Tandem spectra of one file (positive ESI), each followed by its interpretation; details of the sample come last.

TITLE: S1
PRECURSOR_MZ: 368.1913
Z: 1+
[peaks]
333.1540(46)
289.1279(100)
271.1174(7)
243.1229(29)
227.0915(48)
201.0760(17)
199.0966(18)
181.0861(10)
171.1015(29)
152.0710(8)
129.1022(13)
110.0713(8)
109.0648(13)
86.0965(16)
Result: C15H30NO9+; most likely C15H26O9 as [M+NH4]+. No structure assigned. Confidence 0.97. Retention 2.1 min.
Peak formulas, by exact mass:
109.0648: C7H9O+
152.0710: C8H10NO2+
171.1015: C9H15O3+
181.0861: C10H13O3+
199.0966: C10H15O4+
201.0760: C9H13O5+
243.1229: C12H19O5+
271.1174: C13H19O6+
289.1279: C13H21O7+
333.1540: C15H25O8+

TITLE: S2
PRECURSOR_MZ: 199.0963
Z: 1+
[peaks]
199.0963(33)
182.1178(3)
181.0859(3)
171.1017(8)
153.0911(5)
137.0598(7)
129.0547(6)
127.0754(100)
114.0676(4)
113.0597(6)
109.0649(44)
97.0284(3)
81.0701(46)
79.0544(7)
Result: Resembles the [M+H]+ spectrum of 3,4-dimethoxy-5-hydroxybenzaldehyde (COC(=CO)C(=CCC=O)OC, m/z 173.0808); the precursor differs by +C2H2. That gives C10H14O4 ([M+H]+). The link is tentative. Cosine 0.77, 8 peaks. Retention 2.3 min.
Peak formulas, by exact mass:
81.0701: C6H9+
109.0649: C7H9O+
113.0597: C6H9O2+
127.0754: C7H11O2+
137.0598: C8H9O2+
181.0859: C10H13O3+
199.0963: C10H15O4+ (precursor)

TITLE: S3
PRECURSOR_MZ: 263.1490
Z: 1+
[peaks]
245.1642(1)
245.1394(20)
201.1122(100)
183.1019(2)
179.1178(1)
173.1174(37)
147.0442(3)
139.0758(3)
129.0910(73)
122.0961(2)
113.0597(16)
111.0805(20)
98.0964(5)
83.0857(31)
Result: C12H23O6+; most likely C12H22O6 as [M+H]+. No structure assigned. Confidence 1.00. Retention 2.4 min.
Peak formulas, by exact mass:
83.0857: C6H11+
111.0805: C7H11O+
113.0597: C6H9O2+
129.0910: C7H13O2+
173.1174: C9H17O3+
201.1122: C10H17O4+
245.1394: C12H21O5+

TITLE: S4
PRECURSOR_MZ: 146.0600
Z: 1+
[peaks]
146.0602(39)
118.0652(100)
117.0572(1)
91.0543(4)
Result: Composition C9H8NO+; not identified further. Confidence 1.00. Retention 2.4 min.
Peak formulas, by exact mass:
91.0543: C7H7+
118.0652: C8H8N+
146.0602: C9H8NO+ (precursor)

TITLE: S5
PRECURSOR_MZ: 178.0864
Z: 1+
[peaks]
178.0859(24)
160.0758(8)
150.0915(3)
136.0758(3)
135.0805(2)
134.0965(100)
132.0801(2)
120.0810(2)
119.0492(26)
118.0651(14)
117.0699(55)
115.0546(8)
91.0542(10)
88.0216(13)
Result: C10H12NO2+; most likely C10H11NO2 as [M+H]+. No structure assigned. Confidence 0.75. Retention 2.5 min.
Peak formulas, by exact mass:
91.0542: C7H7+
115.0546: C9H7+
117.0699: C9H9+
118.0651: C8H8N+
119.0492: C8H7O+
134.0965: C9H12N+
160.0758: C10H10NO+
178.0859: C10H12NO2+ (precursor)
Candidates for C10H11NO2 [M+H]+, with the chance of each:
4-Benzyl-2-oxazolidinone, O=C1NC(Cc2ccccc2)CO1 20%
CC1NC(=O)OC1c1ccccc1 11%
(1-phenylcyclopropyl)carbamic acid, O=C(O)NC1(c2ccccc2)CC1 4%
not listed 65%

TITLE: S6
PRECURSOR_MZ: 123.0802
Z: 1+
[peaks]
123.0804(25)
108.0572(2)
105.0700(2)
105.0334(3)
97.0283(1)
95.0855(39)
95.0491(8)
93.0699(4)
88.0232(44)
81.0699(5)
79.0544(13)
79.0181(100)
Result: C8H11O+; most likely C8H10O as [M+H]+. No structure assigned. Confidence 0.97. Retention 2.7 min.
Peak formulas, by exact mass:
79.0181: C5H3O+
79.0544: C6H7+
81.0699: C6H9+
93.0699: C7H9+
95.0491: C6H7O+
95.0855: C7H11+
123.0804: C8H11O+ (precursor)
Candidates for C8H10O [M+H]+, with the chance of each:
4-Ethylphenol, CCc1ccc(O)cc1 6%
1-Phenylethanol, CC(O)c1ccccc1 5%
2-Methylbenzyl alcohol, Cc1ccccc1CO 4%
2,6-Xylenol, Cc1cccc(C)c1O 3%
not listed 82%

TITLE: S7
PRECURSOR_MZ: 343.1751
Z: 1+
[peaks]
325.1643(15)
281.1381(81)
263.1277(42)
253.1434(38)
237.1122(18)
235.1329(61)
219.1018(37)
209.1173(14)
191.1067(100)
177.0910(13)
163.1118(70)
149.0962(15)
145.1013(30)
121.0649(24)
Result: Composition C17H27O7+; not identified further. Confidence 1.00. Retention 2.8 min.
Peak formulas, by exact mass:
121.0649: C8H9O+
145.1013: C11H13+
149.0962: C10H13O+
163.1118: C11H15O+
177.0910: C11H13O2+
191.1067: C12H15O2+
209.1173: C12H17O3+
235.1329: C14H19O3+
237.1122: C13H17O4+
253.1434: C14H21O4+
263.1277: C15H19O4+
281.1381: C15H21O5+
325.1643: C17H25O6+

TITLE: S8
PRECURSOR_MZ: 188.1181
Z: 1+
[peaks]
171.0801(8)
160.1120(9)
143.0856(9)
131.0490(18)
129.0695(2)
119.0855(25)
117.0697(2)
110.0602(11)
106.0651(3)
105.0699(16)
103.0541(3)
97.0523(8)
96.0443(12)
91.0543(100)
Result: C11H14N3+; most likely C11H13N3 as [M+H]+. No structure assigned. Confidence 0.95. Retention 3.0 min.
Peak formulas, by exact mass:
91.0543: C7H7+
105.0699: C8H9+
119.0855: C9H11+

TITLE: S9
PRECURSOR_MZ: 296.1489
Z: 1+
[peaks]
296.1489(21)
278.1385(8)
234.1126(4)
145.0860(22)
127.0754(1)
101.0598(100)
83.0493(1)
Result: Composition C15H22NO5+; not identified further. Confidence 0.99. Retention 3.0 min.
Peak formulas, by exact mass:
101.0598: C5H9O2+
145.0860: C7H13O3+
234.1126: C13H16NO3+
278.1385: C15H20NO4+
296.1489: C15H22NO5+ (precursor)

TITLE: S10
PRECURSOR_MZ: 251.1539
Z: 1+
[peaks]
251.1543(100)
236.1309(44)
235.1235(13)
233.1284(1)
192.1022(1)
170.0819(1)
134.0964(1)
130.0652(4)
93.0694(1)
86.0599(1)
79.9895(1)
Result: Composition C17H19N2+; not identified further. Confidence 0.98. Retention 3.0 min.
Peak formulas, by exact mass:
130.0652: C9H8N+
235.1235: C16H15N2+
236.1309: C16H16N2+•
251.1543: C17H19N2+ (precursor)
Candidates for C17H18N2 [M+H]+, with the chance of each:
4-(1H-indol-3-ylmethyl)-N,N-dimethylaniline, CN(C)c1ccc(Cc2c[nH]c3ccccc23)cc1 26%
not listed 74%

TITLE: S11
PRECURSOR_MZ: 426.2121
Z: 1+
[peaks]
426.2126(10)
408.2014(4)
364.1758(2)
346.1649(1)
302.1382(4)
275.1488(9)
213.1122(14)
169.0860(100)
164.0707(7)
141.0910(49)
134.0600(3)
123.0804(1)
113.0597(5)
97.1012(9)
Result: Precursor ion composition C21H32NO8+; no structure assigned. Retention 3.1 min.
Peak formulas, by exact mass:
97.1012: C7H13+
113.0597: C6H9O2+
141.0910: C8H13O2+
164.0707: C9H10NO2+
169.0860: C9H13O3+
213.1122: C11H17O4+
275.1488: C13H23O6+
426.2126: C21H32NO8+ (precursor)

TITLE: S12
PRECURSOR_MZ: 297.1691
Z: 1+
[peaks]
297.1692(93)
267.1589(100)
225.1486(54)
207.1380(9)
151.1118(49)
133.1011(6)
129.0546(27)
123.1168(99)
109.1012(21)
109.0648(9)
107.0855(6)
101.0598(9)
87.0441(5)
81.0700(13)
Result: Ion formula probably C16H25O5+. Confidence 0.61. Retention 3.2 min.
Peak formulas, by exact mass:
81.0700: C6H9+
87.0441: C4H7O2+
101.0598: C5H9O2+
107.0855: C8H11+
109.0648: C7H9O+
109.1012: C8H13+
123.1168: C9H15+
129.0546: C6H9O3+
133.1011: C10H13+
151.1118: C10H15O+
207.1380: C13H19O2+
225.1486: C13H21O3+
267.1589: C15H23O4+
297.1692: C16H25O5+ (precursor)

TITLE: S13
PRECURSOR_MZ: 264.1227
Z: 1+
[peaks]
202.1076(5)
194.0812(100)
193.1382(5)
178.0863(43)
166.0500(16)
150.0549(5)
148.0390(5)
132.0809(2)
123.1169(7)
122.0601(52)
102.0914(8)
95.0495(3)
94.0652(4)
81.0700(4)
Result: Composition C14H18NO4+; not identified further. Confidence 0.99. Retention 3.2 min.
Peak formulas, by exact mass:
94.0652: C6H8N+
102.0914: C5H12NO+
122.0601: C7H8NO+
123.1169: C9H15+
148.0390: C8H6NO2+
150.0549: C8H8NO2+
166.0500: C8H8NO3+
178.0863: C10H12NO2+
194.0812: C10H12NO3+

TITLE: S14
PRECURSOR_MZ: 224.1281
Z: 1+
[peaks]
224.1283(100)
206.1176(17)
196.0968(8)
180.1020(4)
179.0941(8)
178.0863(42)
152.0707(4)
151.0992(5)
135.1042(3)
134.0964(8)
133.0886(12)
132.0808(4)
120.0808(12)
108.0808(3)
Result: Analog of 2-(N-Ethyl-m-toluidino)ethanol (CCN(CCO)c1cccc(C)c1); mass difference +43.9898, +CO2. Formula C12H17NO3, [M+H]+. The link is tentative. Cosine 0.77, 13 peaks. Retention 3.3 min.
Peak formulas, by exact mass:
108.0808: C7H10N+
120.0808: C8H10N+
132.0808: C9H10N+
134.0964: C9H12N+
151.0992: C9H13NO+•
152.0707: C8H10NO2+
178.0863: C10H12NO2+
179.0941: C10H13NO2+•
180.1020: C10H14NO2+
196.0968: C10H14NO3+
206.1176: C12H16NO2+
224.1283: C12H18NO3+ (precursor)

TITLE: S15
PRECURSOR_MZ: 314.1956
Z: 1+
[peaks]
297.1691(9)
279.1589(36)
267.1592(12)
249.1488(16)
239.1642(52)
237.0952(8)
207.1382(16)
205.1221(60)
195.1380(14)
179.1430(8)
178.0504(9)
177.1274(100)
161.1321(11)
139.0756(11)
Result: Ion formula probably C16H28NO5+. Confidence 0.85. Retention 3.4 min.
Peak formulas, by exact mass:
139.0756: C8H11O2+
161.1321: C12H17+
177.1274: C12H17O+
179.1430: C12H19O+
195.1380: C12H19O2+
205.1221: C13H17O2+
207.1382: C13H19O2+
239.1642: C14H23O3+
249.1488: C15H21O3+
267.1592: C15H23O4+
279.1589: C16H23O4+
297.1691: C16H25O5+

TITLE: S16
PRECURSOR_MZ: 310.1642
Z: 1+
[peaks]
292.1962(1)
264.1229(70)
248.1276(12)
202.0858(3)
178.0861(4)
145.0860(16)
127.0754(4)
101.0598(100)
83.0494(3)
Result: Composition C16H24NO5+; not identified further. Confidence 0.97. Retention 3.7 min.
Peak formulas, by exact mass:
101.0598: C5H9O2+
145.0860: C7H13O3+
178.0861: C10H12NO2+
248.1276: C14H18NO3+
264.1229: C14H18NO4+

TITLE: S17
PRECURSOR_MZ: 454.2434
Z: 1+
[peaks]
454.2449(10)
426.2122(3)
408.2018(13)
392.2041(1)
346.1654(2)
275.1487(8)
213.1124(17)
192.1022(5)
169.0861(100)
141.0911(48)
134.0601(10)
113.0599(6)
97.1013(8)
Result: Composition C23H36NO8+; not identified further. Likely class: Benzene and substituted derivatives. Confidence 0.93. Retention 4.0 min.
Peak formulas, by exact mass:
97.1013: C7H13+
113.0599: C6H9O2+
134.0601: C8H8NO+
141.0911: C8H13O2+
169.0861: C9H13O3+
192.1022: C11H14NO2+
213.1124: C11H17O4+
275.1487: C13H23O6+
408.2018: C21H30NO7+
454.2449: C23H36NO8+ (precursor)

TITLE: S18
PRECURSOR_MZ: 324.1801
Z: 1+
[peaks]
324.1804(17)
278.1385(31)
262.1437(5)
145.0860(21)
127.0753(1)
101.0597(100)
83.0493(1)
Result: Composition C17H26NO5+; not identified further. Confidence 0.99. Retention 4.0 min.
Peak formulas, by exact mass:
101.0597: C5H9O2+
145.0860: C7H13O3+
262.1437: C15H20NO3+
278.1385: C15H20NO4+
324.1804: C17H26NO5+ (precursor)

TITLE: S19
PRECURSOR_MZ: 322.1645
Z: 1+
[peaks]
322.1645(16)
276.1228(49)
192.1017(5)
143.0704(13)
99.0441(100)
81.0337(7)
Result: Ion formula probably C17H24NO5+. Confidence 0.84. Retention 4.0 min.
Peak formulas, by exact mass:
81.0337: C5H5O+
99.0441: C5H7O2+
143.0704: C7H11O3+
192.1017: C11H14NO2+
276.1228: C15H18NO4+
322.1645: C17H24NO5+ (precursor)

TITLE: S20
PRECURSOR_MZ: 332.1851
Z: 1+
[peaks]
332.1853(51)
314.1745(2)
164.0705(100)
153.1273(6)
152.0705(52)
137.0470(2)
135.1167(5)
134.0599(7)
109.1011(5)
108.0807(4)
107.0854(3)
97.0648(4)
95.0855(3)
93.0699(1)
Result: Level 3: C19H25NO4 | [M+H]+ | Neopynamin or isomer | CC(C)=CC1C(C(=O)OCN2C(=O)C3=C(CCCC3)C2=O)C1(C)C. Belongs to Organoheterocyclic compounds > Isoindoles and derivatives. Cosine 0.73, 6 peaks. Retention 4.1 min.
Peak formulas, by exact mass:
93.0699: C7H9+
107.0854: C8H11+
135.1167: C10H15+
152.0705: C8H10NO2+
164.0705: C9H10NO2+
332.1853: C19H26NO4+ (precursor)

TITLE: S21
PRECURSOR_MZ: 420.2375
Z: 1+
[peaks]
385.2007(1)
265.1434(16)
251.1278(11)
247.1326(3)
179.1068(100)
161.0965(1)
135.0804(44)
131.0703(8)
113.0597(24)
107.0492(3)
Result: C23H34NO6+; most likely C23H30O6 as [M+NH4]+. No structure assigned. Likely class: Benzene and substituted derivatives. Confidence 0.97. Retention 4.2 min.
Peak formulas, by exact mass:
113.0597: C6H9O2+
131.0703: C6H11O3+
135.0804: C9H11O+
179.1068: C11H15O2+
251.1278: C14H19O4+
265.1434: C15H21O4+

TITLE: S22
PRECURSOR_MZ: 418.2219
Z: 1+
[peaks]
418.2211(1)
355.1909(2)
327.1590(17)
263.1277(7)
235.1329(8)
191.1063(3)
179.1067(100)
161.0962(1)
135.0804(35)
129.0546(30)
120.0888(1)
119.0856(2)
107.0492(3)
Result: Composition C23H32NO6+; not identified further. Likely class: Benzene and substituted derivatives. Confidence 1.00. Retention 4.5 min.
Peak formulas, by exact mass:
129.0546: C6H9O3+
135.0804: C9H11O+
179.1067: C11H15O2+
235.1329: C14H19O3+
263.1277: C15H19O4+
327.1590: C20H23O4+
418.2211: C23H32NO6+ (precursor)

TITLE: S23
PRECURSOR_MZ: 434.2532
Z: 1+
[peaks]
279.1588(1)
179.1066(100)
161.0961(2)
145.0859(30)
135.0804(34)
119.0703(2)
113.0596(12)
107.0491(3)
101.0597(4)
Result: C24H36NO6+; most likely C24H32O6 as [M+NH4]+. No structure assigned. Likely class: Benzene and substituted derivatives. Confidence 0.99. Retention 4.7 min.
Peak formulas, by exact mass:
101.0597: C5H9O2+
113.0596: C6H9O2+
135.0804: C9H11O+
145.0859: C7H13O3+
179.1066: C11H15O2+

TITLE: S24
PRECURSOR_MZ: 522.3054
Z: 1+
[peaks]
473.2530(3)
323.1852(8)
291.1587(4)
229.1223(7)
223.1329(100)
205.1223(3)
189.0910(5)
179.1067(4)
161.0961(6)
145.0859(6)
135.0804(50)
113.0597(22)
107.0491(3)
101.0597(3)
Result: C28H44NO8+; most likely C28H40O8 as [M+NH4]+. No structure assigned. Likely class: Benzene and substituted derivatives. Confidence 0.98. Retention 4.7 min.
Peak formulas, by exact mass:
113.0597: C6H9O2+
135.0804: C9H11O+
145.0859: C7H13O3+
161.0961: C11H13O+
189.0910: C12H13O2+
223.1329: C13H19O3+
229.1223: C15H17O2+
323.1852: C18H27O5+

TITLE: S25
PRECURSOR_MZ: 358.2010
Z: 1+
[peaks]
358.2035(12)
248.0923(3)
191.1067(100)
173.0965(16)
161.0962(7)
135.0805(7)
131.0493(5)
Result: Composition C21H28NO4+; not identified further. Likely class: Benzene and substituted derivatives. Confidence 1.00. Retention 4.7 min.
Peak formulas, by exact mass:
131.0493: C9H7O+
135.0805: C9H11O+
161.0962: C11H13O+
173.0965: C12H13O+
191.1067: C12H15O2+
358.2035: C21H28NO4+ (precursor)

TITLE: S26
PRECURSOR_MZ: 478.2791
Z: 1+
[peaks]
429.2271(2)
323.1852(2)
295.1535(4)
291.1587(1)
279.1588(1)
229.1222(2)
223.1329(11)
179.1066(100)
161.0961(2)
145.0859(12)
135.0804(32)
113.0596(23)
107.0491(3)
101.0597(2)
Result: C26H40NO7+; most likely C26H36O7 as [M+NH4]+. No structure assigned. Confidence 0.97. Retention 4.7 min.
Peak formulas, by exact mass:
113.0596: C6H9O2+
135.0804: C9H11O+
145.0859: C7H13O3+
179.1066: C11H15O2+
223.1329: C13H19O3+
295.1535: C16H23O5+

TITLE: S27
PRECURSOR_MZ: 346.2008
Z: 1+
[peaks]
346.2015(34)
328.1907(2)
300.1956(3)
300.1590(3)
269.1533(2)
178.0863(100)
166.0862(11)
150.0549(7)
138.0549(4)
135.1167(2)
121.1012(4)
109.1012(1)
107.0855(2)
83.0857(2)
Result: Composition C20H28NO4+; not identified further. Likely class: Benzene and substituted derivatives. Confidence 1.00. Retention 4.8 min.
Peak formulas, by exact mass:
150.0549: C8H8NO2+
166.0862: C9H12NO2+
178.0863: C10H12NO2+
346.2015: C20H28NO4+ (precursor)

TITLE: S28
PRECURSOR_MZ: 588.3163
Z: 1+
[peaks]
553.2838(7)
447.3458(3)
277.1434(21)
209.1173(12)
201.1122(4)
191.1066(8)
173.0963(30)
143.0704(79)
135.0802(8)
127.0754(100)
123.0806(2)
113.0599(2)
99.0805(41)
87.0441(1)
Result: C32H46NO9+; most likely C32H42O9 as [M+NH4]+. No structure assigned. Likely class: Benzene and substituted derivatives. Confidence 0.99. Retention 5.0 min.
Peak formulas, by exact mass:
99.0805: C6H11O+
127.0754: C7H11O2+
135.0802: C9H11O+
143.0704: C7H11O3+
173.0963: C12H13O+
191.1066: C12H15O2+
201.1122: C10H17O4+
209.1173: C12H17O3+
277.1434: C16H21O4+

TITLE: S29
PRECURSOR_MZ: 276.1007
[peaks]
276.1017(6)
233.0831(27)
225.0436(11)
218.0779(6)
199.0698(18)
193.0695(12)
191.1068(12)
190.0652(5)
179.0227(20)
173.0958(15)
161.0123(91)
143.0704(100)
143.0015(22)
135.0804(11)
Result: No confident match or formula. Retention 5.1 min.

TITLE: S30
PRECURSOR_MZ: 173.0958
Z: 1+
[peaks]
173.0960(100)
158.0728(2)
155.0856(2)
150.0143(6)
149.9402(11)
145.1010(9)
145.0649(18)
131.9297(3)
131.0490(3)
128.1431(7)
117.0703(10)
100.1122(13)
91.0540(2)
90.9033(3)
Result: Composition C12H13O+; not identified further. Confidence 0.99. Retention 5.1 min.
Peak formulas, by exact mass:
91.0540: C7H7+
117.0703: C9H9+
131.0490: C9H7O+
145.0649: C10H9O+
145.1010: C11H13+
155.0856: C12H11+
158.0728: C11H10O+•
173.0960: C12H13O+ (precursor)

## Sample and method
Organism or sample type: Homo sapiens
Instrument: Q Exactive
Method: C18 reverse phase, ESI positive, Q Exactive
Clinical group: no disease reported
Extract: methanol-water (1:1)
Material: tooth powder
Project: phase2 1000 teeth
